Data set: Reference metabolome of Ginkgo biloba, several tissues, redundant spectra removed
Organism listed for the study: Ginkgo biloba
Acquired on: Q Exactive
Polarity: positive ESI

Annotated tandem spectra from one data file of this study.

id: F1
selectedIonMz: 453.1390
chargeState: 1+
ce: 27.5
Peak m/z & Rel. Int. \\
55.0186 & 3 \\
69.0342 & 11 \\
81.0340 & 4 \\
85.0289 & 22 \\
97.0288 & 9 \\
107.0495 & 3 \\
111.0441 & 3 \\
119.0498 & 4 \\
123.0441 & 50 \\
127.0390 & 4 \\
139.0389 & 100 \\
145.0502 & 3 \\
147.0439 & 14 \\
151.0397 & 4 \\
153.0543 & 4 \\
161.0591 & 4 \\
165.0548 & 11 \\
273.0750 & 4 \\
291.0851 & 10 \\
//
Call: Ion C21H25O11+, likely [M+H]+ of C21H24O11; structure open.
Annotated peaks: 165.0548 C9H9O3+; 161.0591 C10H9O2+; 147.0439 C9H7O2+; 139.0389 C7H7O3+; 127.0390 C6H7O3+; 123.0441 C7H7O2+; 97.0288 C5H5O2+; 85.0289 C4H5O2+; 69.0342 C4H5O+
Possible structures for C21H24O11 [M+H]+ (probability): 0.50 Catechin 7-O-glucopyranoside, OCC1OC(Oc2cc(O)c3c(c2)OC(c2ccc(O)c(O)c2)C(O)C3)C(O)C(O)C1O; 0.17 Catechin-5-O-glucoside, OCC1OC(Oc2cc(O)cc3c2CC(O)C(c2ccc(O)c(O)c2)O3)C(O)C(O)C1O; 0.07 Catechin 4'-O-glucopyranoside, OCC1OC(Oc2ccc(C3Oc4cc(O)cc(O)c4CC3O)cc2O)C(O)C(O)C1O; 0.05 Catechin 3'-glucoside, OCC1OC(Oc2cc(C3Oc4cc(O)cc(O)c4CC3O)ccc2O)C(O)C(O)C1O; 0.21 not listed

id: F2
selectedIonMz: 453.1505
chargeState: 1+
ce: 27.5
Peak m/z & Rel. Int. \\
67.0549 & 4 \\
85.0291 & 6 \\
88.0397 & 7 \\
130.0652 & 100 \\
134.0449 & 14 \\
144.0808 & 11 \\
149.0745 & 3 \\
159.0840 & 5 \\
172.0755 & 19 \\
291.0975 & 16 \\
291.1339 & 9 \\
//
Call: Ion C20H25N2O10+, likely [M+H]+ of C20H24N2O10; structure open. Likely class: Nucleoside and nucleotide analogues.
Annotated peaks: 291.1339 C15H19N2O4+; 291.0975 C14H15N2O5+; 172.0755 C11H10NO+; 144.0808 C10H10N+; 134.0449 C4H8NO4+; 130.0652 C9H8N+; 88.0397 C3H6NO2+; 85.0291 C4H5O2+; 67.0549 C5H7+
Possible structures for C20H24N2O10 [M+H]+ (probability): 0.16 O=C(O)CC(NC(=O)Cc1cn(C2OC(CO)C(O)C(O)C2O)c2ccccc12)C(=O)O (in silico); 0.84 not listed

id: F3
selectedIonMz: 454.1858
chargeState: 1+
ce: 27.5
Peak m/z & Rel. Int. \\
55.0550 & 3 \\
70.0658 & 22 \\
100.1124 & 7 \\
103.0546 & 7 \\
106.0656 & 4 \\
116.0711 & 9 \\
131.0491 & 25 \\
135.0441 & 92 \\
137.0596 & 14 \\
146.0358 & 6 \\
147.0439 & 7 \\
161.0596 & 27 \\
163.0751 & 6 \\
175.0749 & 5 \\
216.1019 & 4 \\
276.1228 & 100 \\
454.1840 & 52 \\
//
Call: Best ion formula, uncertain: C25H28NO7+.
Annotated peaks: 454.1840 C25H28NO7+ precursor; 276.1228 C15H18NO4+; 175.0749 C11H11O2+; 163.0751 C10H11O2+; 161.0596 C10H9O2+; 147.0439 C9H7O2+; 137.0596 C8H9O2+; 135.0441 C8H7O2+; 131.0491 C9H7O+; 116.0711 C5H10NO2+; 106.0656 C7H8N+; 103.0546 C8H7+; 100.1124 C6H14N+; 70.0658 C4H8N+

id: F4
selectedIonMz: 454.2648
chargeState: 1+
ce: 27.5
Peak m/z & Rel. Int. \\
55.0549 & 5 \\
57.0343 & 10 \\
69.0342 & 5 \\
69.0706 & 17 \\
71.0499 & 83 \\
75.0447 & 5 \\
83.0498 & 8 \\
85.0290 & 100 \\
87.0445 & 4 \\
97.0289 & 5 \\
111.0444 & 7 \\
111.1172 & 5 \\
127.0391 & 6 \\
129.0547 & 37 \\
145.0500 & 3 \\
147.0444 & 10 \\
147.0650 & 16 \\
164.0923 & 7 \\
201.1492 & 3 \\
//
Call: Ion C20H40NO10+, likely [M+NH4]+ of C20H36O10; structure open. Likely class: Fatty Acyls.
Annotated peaks: 164.0923 C6H14NO4+; 147.0650 C6H11O4+; 147.0444 C9H7O2+; 129.0547 C6H9O3+; 127.0391 C6H7O3+; 111.1172 C8H15+; 111.0444 C6H7O2+; 97.0289 C5H5O2+; 85.0290 C4H5O2+; 83.0498 C5H7O+; 75.0447 C3H7O2+; 71.0499 C4H7O+; 69.0706 C5H9+; 69.0342 C4H5O+; 57.0343 C3H5O+; 55.0549 C4H7+
Possible structures for C20H36O10 [M+NH4]+ (probability): 0.10 C=CC(CCCCC)OC1OC(COC2OC(C)C(O)C(O)C2O)C(O)C(O)C1O; 0.90 not listed

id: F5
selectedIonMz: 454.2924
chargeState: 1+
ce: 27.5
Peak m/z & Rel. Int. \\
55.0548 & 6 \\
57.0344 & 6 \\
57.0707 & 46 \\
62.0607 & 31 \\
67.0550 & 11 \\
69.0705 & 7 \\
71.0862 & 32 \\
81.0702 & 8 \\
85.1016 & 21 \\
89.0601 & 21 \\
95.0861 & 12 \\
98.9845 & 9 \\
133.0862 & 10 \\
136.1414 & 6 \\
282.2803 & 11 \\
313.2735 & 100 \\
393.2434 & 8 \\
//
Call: LPE 16:0, C21H44NO7P, [M+H]+; lysophosphatidylethanolamine by its class-specific fragments.
Annotated peaks: 313.2735 C19H37O3+; 282.2803 C18H36NO+; 133.0862 C6H13O3+; 98.9845 H4O4P+; 95.0861 C7H11+; 89.0601 C4H9O2+; 85.1016 C6H13+; 81.0702 C6H9+; 71.0862 C5H11+; 69.0705 C5H9+; 67.0550 C5H7+; 62.0607 C2H8NO+; 57.0707 C4H9+; 57.0344 C3H5O+; 55.0548 C4H7+

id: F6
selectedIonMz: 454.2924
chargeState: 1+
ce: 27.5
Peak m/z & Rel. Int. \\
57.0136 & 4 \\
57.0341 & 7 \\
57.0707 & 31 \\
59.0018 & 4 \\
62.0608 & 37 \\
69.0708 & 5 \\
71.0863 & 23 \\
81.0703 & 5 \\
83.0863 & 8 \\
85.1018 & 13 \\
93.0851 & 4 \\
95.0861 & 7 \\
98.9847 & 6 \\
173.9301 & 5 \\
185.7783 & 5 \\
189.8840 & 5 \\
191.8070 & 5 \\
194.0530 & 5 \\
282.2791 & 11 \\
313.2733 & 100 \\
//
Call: Lipid: LPE 16:0 (C21H44NO7P, [M+H]+).
Annotated peaks: 313.2733 C19H37O3+; 282.2791 C18H36NO+; 98.9847 H4O4P+; 95.0861 C7H11+; 85.1018 C6H13+; 83.0863 C6H11+; 81.0703 C6H9+; 71.0863 C5H11+; 69.0708 C5H9+; 62.0608 C2H8NO+; 57.0707 C4H9+; 57.0341 C3H5O+

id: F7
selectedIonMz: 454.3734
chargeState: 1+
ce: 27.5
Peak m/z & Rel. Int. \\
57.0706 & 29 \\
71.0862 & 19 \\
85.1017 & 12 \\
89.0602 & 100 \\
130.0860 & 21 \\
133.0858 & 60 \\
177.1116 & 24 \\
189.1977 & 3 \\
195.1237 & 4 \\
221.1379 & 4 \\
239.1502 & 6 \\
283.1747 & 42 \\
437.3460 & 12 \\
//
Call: The ion is C23H52NO7+. Likely class: Organooxygen compounds.
Annotated peaks: 283.1747 C12H27O7+; 221.1379 C10H21O5+; 177.1116 C8H17O4+; 133.0858 C6H13O3+; 89.0602 C4H9O2+; 85.1017 C6H13+; 71.0862 C5H11+; 57.0706 C4H9+

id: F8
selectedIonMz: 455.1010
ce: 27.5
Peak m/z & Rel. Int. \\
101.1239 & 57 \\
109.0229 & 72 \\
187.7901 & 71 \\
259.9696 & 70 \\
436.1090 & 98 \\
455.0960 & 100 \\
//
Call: No confident match or formula.
